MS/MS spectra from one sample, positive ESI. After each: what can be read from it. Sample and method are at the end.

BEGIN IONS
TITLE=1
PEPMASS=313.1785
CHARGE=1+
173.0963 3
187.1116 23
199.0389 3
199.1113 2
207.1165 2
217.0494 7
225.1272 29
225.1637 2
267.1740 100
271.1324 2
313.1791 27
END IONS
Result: Ion formula C20H25O3+; adduct and structure open. (p = 1.00). Observed at 5.2 min.
Annotated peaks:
- m/z 187.1116 C13H15O+
- m/z 225.1272 C16H17O+ (loss of C4H8O2)
- m/z 267.1740 C19H23O+ (loss of CH2O2)
- m/z 313.1791 precursor

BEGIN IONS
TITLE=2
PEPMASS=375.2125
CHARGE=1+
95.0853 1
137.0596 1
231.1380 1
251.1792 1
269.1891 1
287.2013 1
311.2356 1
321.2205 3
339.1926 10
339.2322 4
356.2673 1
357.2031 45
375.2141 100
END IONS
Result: Ion C20H32NaO5+, likely [M+Na]+ of C20H32O5; structure open. (p = 0.95). Observed at 4.8 min.
Annotated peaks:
- m/z 357.2031 C20H30NaO4+ (loss of H2O)
- m/z 375.2141 precursor
Chance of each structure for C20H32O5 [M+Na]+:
- 14% Prostaglandin E2, CCCCCC(O)C=CC1C(O)CC(=O)C1CC=CCCCC(=O)O
- 11% PGI2, CCCCCC(O)C=CC1C(O)CC2OC(=CCCCC(=O)O)CC21
- 5% CC1=CC(=O)CC(C)(O)C2C(O)CC(C)(O)C2C(=O)C(C(C)C)CC1
- 70% something else

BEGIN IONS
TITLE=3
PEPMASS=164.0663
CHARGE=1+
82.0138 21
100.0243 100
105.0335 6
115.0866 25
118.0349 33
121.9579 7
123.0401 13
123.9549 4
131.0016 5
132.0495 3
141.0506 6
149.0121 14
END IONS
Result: Not annotated. Observed at 5.3 min.

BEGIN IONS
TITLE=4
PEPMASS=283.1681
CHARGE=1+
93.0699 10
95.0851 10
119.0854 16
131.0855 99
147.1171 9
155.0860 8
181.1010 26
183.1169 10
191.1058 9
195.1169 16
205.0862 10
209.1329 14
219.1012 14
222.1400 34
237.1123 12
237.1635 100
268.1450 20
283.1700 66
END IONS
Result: Ion formula C19H23O2+; adduct and structure open. (p = 0.99). Observed at 5.0 min.
Annotated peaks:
- m/z 93.0699 C7H9+
- m/z 95.0851 C7H11+
- m/z 119.0854 C9H11+
- m/z 131.0855 C10H11+
- m/z 147.1171 C11H15+
- m/z 155.0860 C12H11+
- m/z 181.1010 C14H13+
- m/z 183.1169 C14H15+
- m/z 191.1058 C12H15O2+ (loss of C7H8)
- m/z 195.1169 C15H15+ (loss of C4H8O2)
- m/z 209.1329 C16H17+ (loss of C3H6O2)
- m/z 222.1400 C17H18+•
- m/z 237.1635 C18H21+ (loss of CH2O2)
- m/z 268.1450 C18H20O2+•
- m/z 283.1700 precursor

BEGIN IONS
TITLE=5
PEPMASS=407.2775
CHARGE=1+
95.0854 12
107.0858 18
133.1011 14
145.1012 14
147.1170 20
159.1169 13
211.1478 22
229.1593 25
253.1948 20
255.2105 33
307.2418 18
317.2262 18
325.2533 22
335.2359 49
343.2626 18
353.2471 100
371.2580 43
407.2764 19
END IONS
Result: Ion C24H39O5+, likely [M+H]+ of C24H38O5; structure open. Class: Steroids and steroid derivatives. (p = 0.76). Observed at 4.8 min.
Annotated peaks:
- m/z 95.0854 C7H11+
- m/z 107.0858 C8H11+
- m/z 133.1011 C10H13+
- m/z 145.1012 C11H13+
- m/z 147.1170 C11H15+
- m/z 159.1169 C12H15+
- m/z 211.1478 C16H19+
- m/z 229.1593 C16H21O+
- m/z 255.2105 C19H27+
- m/z 307.2418 C23H31+
- m/z 317.2262 C24H29+ (loss of H10O5)
- m/z 325.2533 C23H33O+ (loss of CH6O4)
- m/z 335.2359 C24H31O+ (loss of H8O4)
- m/z 343.2626 C23H35O2+ (loss of CH2O2 + H2O)
- m/z 353.2471 C24H33O2+ (loss of 3 H2O)
- m/z 371.2580 C24H35O3+ (loss of 2 H2O)
- m/z 407.2764 precursor

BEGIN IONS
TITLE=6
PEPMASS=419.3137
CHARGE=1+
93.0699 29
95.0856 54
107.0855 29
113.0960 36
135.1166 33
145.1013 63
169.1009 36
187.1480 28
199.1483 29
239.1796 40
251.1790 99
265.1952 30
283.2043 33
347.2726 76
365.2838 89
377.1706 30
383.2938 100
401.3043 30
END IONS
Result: Level 3: related to the [M+H-H2O]+ ion of a known compound, CC(CCC(O)CCO)C1CCC2C3C(O)CC4CC(O)CCC4(C)C3CC(O)C12C, with -H2 (-2.0157 Da). That gives C26H43O4+. The scaffold is a hypothesis. Observed at 5.1 min.
Annotated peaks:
- m/z 93.0699 C7H9+
- m/z 95.0856 C7H11+
- m/z 107.0855 C8H11+
- m/z 135.1166 C10H15+
- m/z 145.1013 C11H13+
- m/z 169.1009 C13H13+
- m/z 187.1480 C14H19+
- m/z 199.1483 C15H19+
- m/z 347.2726 C26H35+ (loss of H8O4)
- m/z 365.2838 C26H37O+ (loss of 3 H2O)
- m/z 383.2938 C26H39O2+ (loss of 2 H2O)

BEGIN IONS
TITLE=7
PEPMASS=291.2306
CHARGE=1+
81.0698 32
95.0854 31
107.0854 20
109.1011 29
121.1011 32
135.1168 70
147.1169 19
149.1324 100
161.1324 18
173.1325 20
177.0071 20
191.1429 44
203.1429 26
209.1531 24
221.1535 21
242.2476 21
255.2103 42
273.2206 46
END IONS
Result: Ion C19H31O2+, likely [M+H]+ of C19H30O2; structure open. (p = 0.71). Observed at 5.6 min.
Annotated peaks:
- m/z 81.0698 C6H9+
- m/z 95.0854 C7H11+
- m/z 107.0854 C8H11+
- m/z 109.1011 C8H13+
- m/z 121.1011 C9H13+
- m/z 135.1168 C10H15+
- m/z 147.1169 C11H15+
- m/z 149.1324 C11H17+
- m/z 161.1324 C12H17+
- m/z 173.1325 C13H17+
- m/z 191.1429 C13H19O+
- m/z 203.1429 C14H19O+ (loss of C5H12O)
- m/z 209.1531 C13H21O2+ (loss of C6H10)
- m/z 221.1535 C14H21O2+ (loss of C5H10)
- m/z 255.2103 C19H27+ (loss of 2 H2O)
- m/z 273.2206 C19H29O+ (loss of H2O)
Chance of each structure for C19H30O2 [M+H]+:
- 11% androst-5-en-3beta,17beta-diol, CC12CCC(O)CC1=CCC1C2CCC2(C)C(O)CCC12
- 89% something else

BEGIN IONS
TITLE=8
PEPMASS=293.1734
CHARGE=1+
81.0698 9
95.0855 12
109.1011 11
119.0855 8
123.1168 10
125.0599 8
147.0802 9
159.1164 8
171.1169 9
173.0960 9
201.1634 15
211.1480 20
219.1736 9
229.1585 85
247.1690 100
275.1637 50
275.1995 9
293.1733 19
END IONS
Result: Ion C17H25O4+, likely [M+H]+ of C17H24O4; structure open. (p = 0.95). Observed at 4.7 min.
Annotated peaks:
- m/z 81.0698 C6H9+
- m/z 95.0855 C7H11+
- m/z 109.1011 C8H13+
- m/z 119.0855 C9H11+
- m/z 123.1168 C9H15+
- m/z 125.0599 C7H9O2+
- m/z 147.0802 C10H11O+
- m/z 159.1164 C12H15+
- m/z 171.1169 C13H15+
- m/z 173.0960 C12H13O+
- m/z 201.1634 C15H21+ (loss of C2H4O4)
- m/z 211.1480 C16H19+ (loss of CH6O4)
- m/z 219.1736 C15H23O+ (loss of C2H2O3)
- m/z 229.1585 C16H21O+ (loss of CH2O2 + H2O)
- m/z 247.1690 C16H23O2+ (loss of CH2O2)
- m/z 275.1637 C17H23O3+ (loss of H2O)
- m/z 293.1733 precursor
Chance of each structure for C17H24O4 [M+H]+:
- 40% Aquilarabietic acid K, CC1(C(=O)O)CCCC2(C)C3CCC(=O)CC3C(=O)CC12
- 6% CC1(C(=O)O)CCCC2(C)C1CCC13OC1C(=O)CCC23
- 5% CC1(C(=O)O)CCCC2(C)C1CCC1=CC(=O)CCC12O
- 49% something else

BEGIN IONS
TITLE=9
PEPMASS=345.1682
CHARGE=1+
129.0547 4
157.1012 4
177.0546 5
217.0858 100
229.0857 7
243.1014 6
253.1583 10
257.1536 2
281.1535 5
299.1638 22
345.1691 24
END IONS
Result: Ion formula C20H25O5+; adduct and structure open. Class: Prenol lipids. (p = 1.00). Observed at 5.2 min.
Annotated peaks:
- m/z 157.1012 C12H13+
- m/z 177.0546 C10H9O3+
- m/z 217.0858 C13H13O3+
- m/z 229.0857 C14H13O3+
- m/z 243.1014 C15H15O3+
- m/z 253.1583 C18H21O+ (loss of C2H4O4)
- m/z 281.1535 C19H21O2+ (loss of CH2O2 + H2O)
- m/z 299.1638 C19H23O3+ (loss of CH2O2)
- m/z 345.1691 precursor

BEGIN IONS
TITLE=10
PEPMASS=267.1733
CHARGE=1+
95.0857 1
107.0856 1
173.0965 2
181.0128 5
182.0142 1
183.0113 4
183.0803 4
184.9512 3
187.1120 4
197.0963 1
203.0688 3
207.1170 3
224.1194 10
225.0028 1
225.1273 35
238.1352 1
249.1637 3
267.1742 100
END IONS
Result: Best ion formula, uncertain: C19H23O+. Possibly formed in the source. (p = 0.73). Observed at 5.2 min.
Annotated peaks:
- m/z 173.0965 C12H13O+ (loss of C7H10)
- m/z 183.0803 C13H11O+ (loss of C6H12)
- m/z 187.1120 C13H15O+ (loss of C6H8)
- m/z 207.1170 C16H15+ (loss of C3H8O)
- m/z 224.1194 C16H16O+•
- m/z 225.1273 C16H17O+ (loss of C3H6)
- m/z 249.1637 C19H21+ (loss of H2O)
- m/z 267.1742 precursor

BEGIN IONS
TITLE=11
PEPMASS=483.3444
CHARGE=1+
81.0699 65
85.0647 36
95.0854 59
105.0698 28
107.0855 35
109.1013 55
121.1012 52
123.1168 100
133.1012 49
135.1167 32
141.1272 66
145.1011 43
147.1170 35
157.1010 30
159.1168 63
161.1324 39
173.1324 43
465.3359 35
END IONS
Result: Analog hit: enoxolone | CC1(C(=O)O)CCC2(C)CCC3(C)C(=CC(=O)C4C5(C)CCC(O)C(C)(C)C5CCC43C)C2C1 | [M+H-H2O]+ | delta +30.0106 | +CH2O. That gives C31H47O4+. The link is tentative. Observed at 4.9 min.
Annotated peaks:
- m/z 81.0699 C6H9+
- m/z 85.0647 C5H9O+
- m/z 95.0854 C7H11+
- m/z 105.0698 C8H9+
- m/z 107.0855 C8H11+
- m/z 109.1013 C8H13+
- m/z 121.1012 C9H13+
- m/z 123.1168 C9H15+
- m/z 133.1012 C10H13+
- m/z 135.1167 C10H15+
- m/z 145.1011 C11H13+
- m/z 147.1170 C11H15+
- m/z 157.1010 C12H13+
- m/z 159.1168 C12H15+
- m/z 161.1324 C12H17+
- m/z 173.1324 C13H17+
- m/z 465.3359 C31H45O3+ (loss of H2O)

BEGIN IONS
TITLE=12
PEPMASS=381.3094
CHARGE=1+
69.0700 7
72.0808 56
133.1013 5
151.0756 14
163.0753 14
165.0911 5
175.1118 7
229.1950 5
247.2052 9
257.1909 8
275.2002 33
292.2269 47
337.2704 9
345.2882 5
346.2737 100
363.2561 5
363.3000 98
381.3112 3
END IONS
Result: Ion formula C22H41N2O3+; adduct and structure open. (p = 0.98). Observed at 5.2 min.
Annotated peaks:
- m/z 69.0700 C5H9+
- m/z 72.0808 C4H10N+
- m/z 133.1013 C10H13+
- m/z 151.0756 C9H11O2+
- m/z 163.0753 C10H11O2+
- m/z 165.0911 C10H13O2+
- m/z 175.1118 C12H15O+
- m/z 247.2052 C17H27O+
- m/z 292.2269 C18H30NO2+ (loss of C4H11NO)
- m/z 346.2737 C22H36NO2+ (loss of H2O + NH3)
- m/z 363.3000 C22H39N2O2+ (loss of H2O)
- m/z 381.3112 precursor

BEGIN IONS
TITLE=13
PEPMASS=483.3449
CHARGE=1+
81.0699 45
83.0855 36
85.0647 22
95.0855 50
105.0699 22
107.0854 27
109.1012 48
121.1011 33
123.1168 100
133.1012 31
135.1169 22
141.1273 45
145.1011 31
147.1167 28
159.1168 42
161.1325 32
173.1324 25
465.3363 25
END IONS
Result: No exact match. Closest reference: enoxolone, CC1(C(=O)O)CCC2(C)CCC3(C)C(=CC(=O)C4C5(C)CCC(O)C(C)(C)C5CCC43C)C2C1 ([M+H-H2O]+ 453.3363), shifted by +30.0106 (+CH2O). Ion formula C31H47O4+. The formula is firmer than the structure. Observed at 5.2 min.
Annotated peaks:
- m/z 81.0699 C6H9+
- m/z 83.0855 C6H11+
- m/z 85.0647 C5H9O+
- m/z 95.0855 C7H11+
- m/z 105.0699 C8H9+
- m/z 107.0854 C8H11+
- m/z 109.1012 C8H13+
- m/z 121.1011 C9H13+
- m/z 123.1168 C9H15+
- m/z 133.1012 C10H13+
- m/z 135.1169 C10H15+
- m/z 145.1011 C11H13+
- m/z 147.1167 C11H15+
- m/z 159.1168 C12H15+
- m/z 161.1325 C12H17+
- m/z 173.1324 C13H17+
- m/z 465.3363 C31H45O3+ (loss of H2O)

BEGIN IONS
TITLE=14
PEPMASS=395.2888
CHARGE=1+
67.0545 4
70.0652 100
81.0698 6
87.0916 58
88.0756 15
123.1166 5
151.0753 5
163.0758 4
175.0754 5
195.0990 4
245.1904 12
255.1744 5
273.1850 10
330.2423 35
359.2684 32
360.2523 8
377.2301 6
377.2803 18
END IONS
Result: Ion C22H39N2O4+, likely [M+H]+ of C22H38N2O4; structure open. (p = 0.84). Observed at 4.8 min.
Annotated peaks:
- m/z 67.0545 C5H7+
- m/z 70.0652 C4H8N+
- m/z 81.0698 C6H9+
- m/z 87.0916 C4H11N2+
- m/z 88.0756 C4H10NO+
- m/z 123.1166 C9H15+
- m/z 151.0753 C9H11O2+
- m/z 163.0758 C10H11O2+
- m/z 175.0754 C11H11O2+
- m/z 245.1904 C17H25O+
- m/z 330.2423 C21H32NO2+ (loss of CH7NO2)
- m/z 359.2684 C22H35N2O2+ (loss of 2 H2O)
- m/z 360.2523 C22H34NO3+ (loss of H2O + NH3)
- m/z 377.2803 C22H37N2O3+ (loss of H2O)

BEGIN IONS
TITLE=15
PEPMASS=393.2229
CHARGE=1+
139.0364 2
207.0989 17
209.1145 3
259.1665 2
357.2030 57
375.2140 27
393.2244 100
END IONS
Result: Ion C20H34NaO6+, likely [M+Na]+ of C20H34O6; structure open. Class: Fatty Acyls. (p = 0.99). Observed at 4.7 min.
Annotated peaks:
- m/z 207.0989 C10H16NaO3+
- m/z 209.1145 C10H18NaO3+
- m/z 375.2140 C20H32NaO5+ (loss of H2O)
- m/z 393.2244 precursor

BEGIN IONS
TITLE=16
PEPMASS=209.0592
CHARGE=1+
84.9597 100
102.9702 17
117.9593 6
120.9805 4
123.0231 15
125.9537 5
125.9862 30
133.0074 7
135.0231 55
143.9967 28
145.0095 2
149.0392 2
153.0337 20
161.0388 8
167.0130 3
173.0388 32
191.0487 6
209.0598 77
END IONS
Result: Not annotated. Observed at 5.4 min.

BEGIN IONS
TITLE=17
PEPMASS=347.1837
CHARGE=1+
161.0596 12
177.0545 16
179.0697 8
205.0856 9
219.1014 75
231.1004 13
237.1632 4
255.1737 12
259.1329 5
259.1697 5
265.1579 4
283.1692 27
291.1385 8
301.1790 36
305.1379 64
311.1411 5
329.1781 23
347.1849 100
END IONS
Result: Ion formula C20H27O5+; adduct and structure open. Class: Prenol lipids. (p = 0.99). Observed at 5.1 min.
Annotated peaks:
- m/z 161.0596 C10H9O2+
- m/z 177.0545 C10H9O3+
- m/z 179.0697 C10H11O3+
- m/z 205.0856 C12H13O3+
- m/z 219.1014 C13H15O3+
- m/z 237.1632 C18H21+
- m/z 255.1737 C18H23O+ (loss of C2H4O4)
- m/z 259.1329 C16H19O3+ (loss of C4H8O2)
- m/z 259.1697 C17H23O2+ (loss of C3H4O3)
- m/z 265.1579 C19H21O+ (loss of CH6O4)
- m/z 283.1692 C19H23O2+ (loss of CH2O2 + H2O)
- m/z 301.1790 C19H25O3+ (loss of CH2O2)
- m/z 305.1379 C17H21O5+ (loss of C3H6)
- m/z 347.1849 precursor

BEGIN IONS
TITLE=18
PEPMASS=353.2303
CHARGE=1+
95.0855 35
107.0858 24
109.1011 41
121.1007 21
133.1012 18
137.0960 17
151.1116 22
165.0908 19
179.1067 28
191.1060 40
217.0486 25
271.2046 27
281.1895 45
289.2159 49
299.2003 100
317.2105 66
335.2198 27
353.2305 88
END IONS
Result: Ion formula C20H33O5+; adduct and structure open. (p = 0.99). Observed at 4.7 min.
Annotated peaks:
- m/z 95.0855 C7H11+
- m/z 107.0858 C8H11+
- m/z 109.1011 C8H13+
- m/z 121.1007 C9H13+
- m/z 133.1012 C10H13+
- m/z 137.0960 C9H13O+
- m/z 151.1116 C10H15O+
- m/z 165.0908 C10H13O2+
- m/z 179.1067 C11H15O2+
- m/z 191.1060 C12H15O2+
- m/z 271.2046 C19H27O+ (loss of CH6O4)
- m/z 281.1895 C20H25O+ (loss of H8O4)
- m/z 289.2159 C19H29O2+ (loss of CH2O2 + H2O)
- m/z 299.2003 C20H27O2+ (loss of 3 H2O)
- m/z 317.2105 C20H29O3+ (loss of 2 H2O)
- m/z 353.2305 precursor

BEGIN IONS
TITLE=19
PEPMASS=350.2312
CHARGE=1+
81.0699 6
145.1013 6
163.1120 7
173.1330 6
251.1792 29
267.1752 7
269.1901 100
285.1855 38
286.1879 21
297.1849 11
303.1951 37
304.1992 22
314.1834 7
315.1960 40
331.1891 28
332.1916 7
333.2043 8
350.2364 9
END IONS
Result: Ion C20H32NO4+, likely [M+NH4]+ of C20H28O4; structure open. (p = 0.99). Observed at 5.3 min.
Annotated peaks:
- m/z 81.0699 C6H9+
- m/z 145.1013 C11H13+
- m/z 163.1120 C11H15O+
- m/z 173.1330 C13H17+
- m/z 251.1792 C19H23+ (loss of CH9NO4)
- m/z 267.1752 C19H23O+ (loss of CH9NO3)
- m/z 269.1901 C19H25O+ (loss of CH7NO3)
- m/z 285.1855 C19H25O2+ (loss of CH7NO2)
- m/z 297.1849 C20H25O2+ (loss of 2 H2O + NH3)
- m/z 303.1951 C19H27O3+ (loss of CH5NO)
- m/z 315.1960 C20H27O3+ (loss of H2O + NH3)
- m/z 350.2364 precursor
Chance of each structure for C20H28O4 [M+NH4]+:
- 27% CC(C)(O)c1ccc2c(c1)C(O)CC1C(C)(C(=O)O)CCCC21C
- 7% 9-Hydroxy-15-oxokaur-16-en-19-oic acid, C=C1C(=O)C23CCC4C(C)(C(=O)O)CCCC4(C)C2(O)CCC1C3
- 7% C=C1C(=O)C23CCC4C(C)(C(=O)O)CCCC4(C)C2C(O)CC1C3
- 6% C=C1CC23CCC1CC2C12CCCC(C)(CO)C1C(OC2=O)C3O
- 3% CC12CCC3C4(C)CCCC5(C)C(=O)OC(C54)C(O)C3(CC1=O)C2
- 50% something else

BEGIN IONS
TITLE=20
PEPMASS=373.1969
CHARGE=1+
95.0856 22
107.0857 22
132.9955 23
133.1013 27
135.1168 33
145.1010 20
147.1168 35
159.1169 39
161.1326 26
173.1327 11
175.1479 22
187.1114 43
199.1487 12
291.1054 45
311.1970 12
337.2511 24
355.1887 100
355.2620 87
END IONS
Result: Ion C20H30NaO5+, likely [M+Na]+ of C20H30O5; structure open. (p = 0.98). Observed at 5.1 min.
Annotated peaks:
- m/z 95.0856 C7H11+
- m/z 107.0857 C8H11+
- m/z 133.1013 C10H13+
- m/z 135.1168 C10H15+
- m/z 145.1010 C11H13+
- m/z 147.1168 C11H15+
- m/z 159.1169 C12H15+
- m/z 161.1326 C12H17+
- m/z 173.1327 C13H17+
- m/z 175.1479 C13H19+
- m/z 187.1114 C13H15O+
- m/z 199.1487 C15H19+
- m/z 311.1970 C19H28NaO2+ (loss of CH2O3)
- m/z 355.1887 C20H28NaO4+ (loss of H2O)

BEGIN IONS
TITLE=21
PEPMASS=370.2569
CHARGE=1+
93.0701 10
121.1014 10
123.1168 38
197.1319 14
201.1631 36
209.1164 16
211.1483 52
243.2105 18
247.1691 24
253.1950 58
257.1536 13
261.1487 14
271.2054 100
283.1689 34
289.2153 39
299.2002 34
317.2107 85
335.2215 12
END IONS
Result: Ion C20H36NO5+, likely [M+NH4]+ of C20H32O5; structure open. (p = 0.96). Observed at 5.2 min.
Annotated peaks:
- m/z 93.0701 C7H9+
- m/z 121.1014 C9H13+
- m/z 123.1168 C9H15+
- m/z 197.1319 C15H17+
- m/z 201.1631 C15H21+
- m/z 209.1164 C12H17O3+
- m/z 243.2105 C18H27+
- m/z 253.1950 C19H25+
- m/z 257.1536 C17H21O2+
- m/z 271.2054 C19H27O+ (loss of CH9NO4)
- m/z 289.2153 C19H29O2+ (loss of CH7NO3)
- m/z 299.2002 C20H27O2+ (loss of H9NO3)
- m/z 317.2107 C20H29O3+ (loss of 2 H2O + NH3)
- m/z 335.2215 C20H31O4+ (loss of H2O + NH3)

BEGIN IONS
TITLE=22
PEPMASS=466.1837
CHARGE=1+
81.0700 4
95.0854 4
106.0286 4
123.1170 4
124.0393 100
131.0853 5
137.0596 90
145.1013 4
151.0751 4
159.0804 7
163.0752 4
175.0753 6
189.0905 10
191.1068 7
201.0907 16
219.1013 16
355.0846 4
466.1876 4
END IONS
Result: Ion C26H28NO7+, likely [M+H]+ of C26H27NO7; structure open. (p = 0.98). Observed at 4.9 min.
Annotated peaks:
- m/z 123.1170 C9H15+
- m/z 124.0393 C6H6NO2+
- m/z 131.0853 C10H11+
- m/z 137.0596 C8H9O2+
- m/z 151.0751 C9H11O2+
- m/z 159.0804 C11H11O+
- m/z 163.0752 C10H11O2+
- m/z 175.0753 C11H11O2+
- m/z 189.0905 C12H13O2+
- m/z 191.1068 C12H15O2+
- m/z 201.0907 C13H13O2+
- m/z 219.1013 C13H15O3+
- m/z 466.1876 precursor
Chance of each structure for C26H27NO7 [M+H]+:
- 13% COc1cc(CC2COC(c3ccc(O)c(OC)c3)C2COC(=O)c2cccnc2)ccc1O (in silico)
- 87% something else

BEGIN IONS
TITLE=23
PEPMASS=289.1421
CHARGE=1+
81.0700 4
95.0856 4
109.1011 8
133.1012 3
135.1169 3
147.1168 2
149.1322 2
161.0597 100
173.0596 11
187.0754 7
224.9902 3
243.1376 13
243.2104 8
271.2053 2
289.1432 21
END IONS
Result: Ion formula C17H21O4+; adduct and structure open. Class: Prenol lipids. (p = 1.00). Observed at 5.0 min.
Annotated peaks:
- m/z 109.1011 C8H13+
- m/z 161.0597 C10H9O2+
- m/z 173.0596 C11H9O2+
- m/z 187.0754 C12H11O2+
- m/z 243.1376 C16H19O2+ (loss of CH2O2)
- m/z 289.1432 precursor

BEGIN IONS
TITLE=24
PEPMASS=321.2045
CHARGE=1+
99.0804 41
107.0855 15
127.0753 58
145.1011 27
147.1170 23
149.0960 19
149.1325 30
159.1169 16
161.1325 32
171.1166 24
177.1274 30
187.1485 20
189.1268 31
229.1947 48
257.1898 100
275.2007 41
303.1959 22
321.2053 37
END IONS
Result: Ion C19H29O4+, likely [M+H]+ of C19H28O4; structure open. (p = 0.71). Observed at 5.4 min.
Annotated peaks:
- m/z 99.0804 C6H11O+
- m/z 107.0855 C8H11+
- m/z 127.0753 C7H11O2+
- m/z 145.1011 C11H13+
- m/z 147.1170 C11H15+
- m/z 149.0960 C10H13O+
- m/z 149.1325 C11H17+
- m/z 159.1169 C12H15+
- m/z 161.1325 C12H17+
- m/z 171.1166 C13H15+
- m/z 177.1274 C12H17O+
- m/z 187.1485 C14H19+
- m/z 189.1268 C13H17O+
- m/z 229.1947 C17H25+ (loss of C2H4O4)
- m/z 257.1898 C18H25O+ (loss of CH2O2 + H2O)
- m/z 275.2007 C18H27O2+ (loss of CH2O2)
- m/z 303.1959 C19H27O3+ (loss of H2O)
- m/z 321.2053 precursor

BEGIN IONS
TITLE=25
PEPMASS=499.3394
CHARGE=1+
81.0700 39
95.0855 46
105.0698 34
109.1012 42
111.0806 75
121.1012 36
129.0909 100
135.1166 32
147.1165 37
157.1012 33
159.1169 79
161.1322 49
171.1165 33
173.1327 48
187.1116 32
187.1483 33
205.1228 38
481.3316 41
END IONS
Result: Ion formula C31H47O5+; adduct and structure open. Class: Prenol lipids. (p = 0.94). Observed at 5.3 min.
Annotated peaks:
- m/z 81.0700 C6H9+
- m/z 95.0855 C7H11+
- m/z 105.0698 C8H9+
- m/z 109.1012 C8H13+
- m/z 111.0806 C7H11O+
- m/z 121.1012 C9H13+
- m/z 129.0909 C7H13O2+
- m/z 135.1166 C10H15+
- m/z 147.1165 C11H15+
- m/z 157.1012 C12H13+
- m/z 159.1169 C12H15+
- m/z 161.1322 C12H17+
- m/z 171.1165 C13H15+
- m/z 173.1327 C13H17+
- m/z 187.1116 C13H15O+
- m/z 187.1483 C14H19+
- m/z 205.1228 C13H17O2+
- m/z 481.3316 C31H45O4+ (loss of H2O)

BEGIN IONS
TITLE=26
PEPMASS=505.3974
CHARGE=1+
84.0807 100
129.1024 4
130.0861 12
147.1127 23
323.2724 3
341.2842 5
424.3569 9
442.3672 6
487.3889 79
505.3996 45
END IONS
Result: Ion C30H53N2O4+, likely [M+H]+ of C30H52N2O4; structure open. Class: Steroids and steroid derivatives. (p = 0.84). Observed at 5.4 min.
Annotated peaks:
- m/z 84.0807 C5H10N+
- m/z 130.0861 C6H12NO2+
- m/z 147.1127 C6H15N2O2+
- m/z 341.2842 C24H37O+
- m/z 424.3569 C29H46NO+ (loss of CH7NO3)
- m/z 442.3672 C29H48NO2+ (loss of CH5NO2)
- m/z 487.3889 C30H51N2O3+ (loss of H2O)
- m/z 505.3996 precursor
Chance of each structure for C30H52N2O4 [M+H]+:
- 19% N-epsilon-Lithocholyllysine, CC(CCC(=O)NCCCCC(N)C(=O)O)C1CCC2C3CCC4CC(O)CCC4(C)C3CCC12C
- 7% CC(CCC(=O)NC(CCCCN)C(=O)O)C1CCC2C3CCC4CC(O)CCC4(C)C3CCC12C (in silico)
- 74% something else

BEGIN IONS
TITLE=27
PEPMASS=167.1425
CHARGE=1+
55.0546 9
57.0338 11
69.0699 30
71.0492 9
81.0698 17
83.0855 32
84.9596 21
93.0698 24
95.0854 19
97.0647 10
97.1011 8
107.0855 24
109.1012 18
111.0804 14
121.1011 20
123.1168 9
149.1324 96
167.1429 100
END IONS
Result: Ion formula C11H19O+; adduct and structure open. (p = 1.00). Observed at 5.0 min.
Annotated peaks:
- m/z 55.0546 C4H7+
- m/z 57.0338 C3H5O+
- m/z 69.0699 C5H9+ (loss of C6H10O)
- m/z 71.0492 C4H7O+ (loss of C7H12)
- m/z 81.0698 C6H9+ (loss of C5H10O)
- m/z 83.0855 C6H11+ (loss of C5H8O)
- m/z 93.0698 C7H9+ (loss of C4H10O)
- m/z 95.0854 C7H11+ (loss of C4H8O)
- m/z 97.0647 C6H9O+ (loss of C5H10)
- m/z 97.1011 C7H13+ (loss of C4H6O)
- m/z 107.0855 C8H11+ (loss of C3H8O)
- m/z 109.1012 C8H13+ (loss of C3H6O)
- m/z 111.0804 C7H11O+ (loss of C4H8)
- m/z 121.1011 C9H13+ (loss of C2H6O)
- m/z 123.1168 C9H15+ (loss of C2H4O)
- m/z 149.1324 C11H17+ (loss of H2O)
- m/z 167.1429 precursor

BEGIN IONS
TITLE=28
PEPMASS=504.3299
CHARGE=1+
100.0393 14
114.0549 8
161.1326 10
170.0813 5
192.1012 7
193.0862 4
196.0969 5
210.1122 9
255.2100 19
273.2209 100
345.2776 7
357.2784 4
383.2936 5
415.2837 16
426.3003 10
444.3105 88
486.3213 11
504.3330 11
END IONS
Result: Ion formula C29H46NO6+; adduct and structure open. (p = 1.00). Observed at 4.8 min.
Annotated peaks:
- m/z 100.0393 C4H6NO2+
- m/z 114.0549 C5H8NO2+
- m/z 161.1326 C12H17+
- m/z 170.0813 C8H12NO3+
- m/z 192.1012 C11H14NO2+
- m/z 193.0862 C11H13O3+
- m/z 196.0969 C10H14NO3+
- m/z 210.1122 C11H16NO3+
- m/z 255.2100 C19H27+
- m/z 273.2209 C19H29O+
- m/z 345.2776 C23H37O2+
- m/z 357.2784 C24H37O2+
- m/z 383.2936 C26H39O2+
- m/z 415.2837 C26H39O4+ (loss of C3H7NO2)
- m/z 426.3003 C27H40NO3+ (loss of C2H6O3)
- m/z 444.3105 C27H42NO4+ (loss of C2H4O2)
- m/z 486.3213 C29H44NO5+ (loss of H2O)
- m/z 504.3330 precursor

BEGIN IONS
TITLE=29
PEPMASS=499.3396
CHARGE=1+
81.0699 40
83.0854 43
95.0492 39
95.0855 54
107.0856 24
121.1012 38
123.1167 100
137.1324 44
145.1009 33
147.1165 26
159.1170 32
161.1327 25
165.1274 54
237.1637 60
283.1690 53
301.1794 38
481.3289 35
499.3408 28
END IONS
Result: Ion formula C31H47O5+; adduct and structure open. Class: Prenol lipids. (p = 1.00). Observed at 4.9 min.
Annotated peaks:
- m/z 81.0699 C6H9+
- m/z 83.0854 C6H11+
- m/z 95.0492 C6H7O+
- m/z 95.0855 C7H11+
- m/z 107.0856 C8H11+
- m/z 121.1012 C9H13+
- m/z 123.1167 C9H15+
- m/z 137.1324 C10H17+
- m/z 145.1009 C11H13+
- m/z 147.1165 C11H15+
- m/z 159.1170 C12H15+
- m/z 161.1327 C12H17+
- m/z 165.1274 C11H17O+
- m/z 237.1637 C18H21+
- m/z 283.1690 C19H23O2+
- m/z 301.1794 C19H25O3+
- m/z 499.3408 precursor

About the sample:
Organism: Mandrillus sphinx
MS platform: Q Exactive
This injection: material: feces; method: LC-MS/MS, Q Exactive, DDA; extract: 50% methanol
Data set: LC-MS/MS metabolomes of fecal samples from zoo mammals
Keywords: Feces
Repository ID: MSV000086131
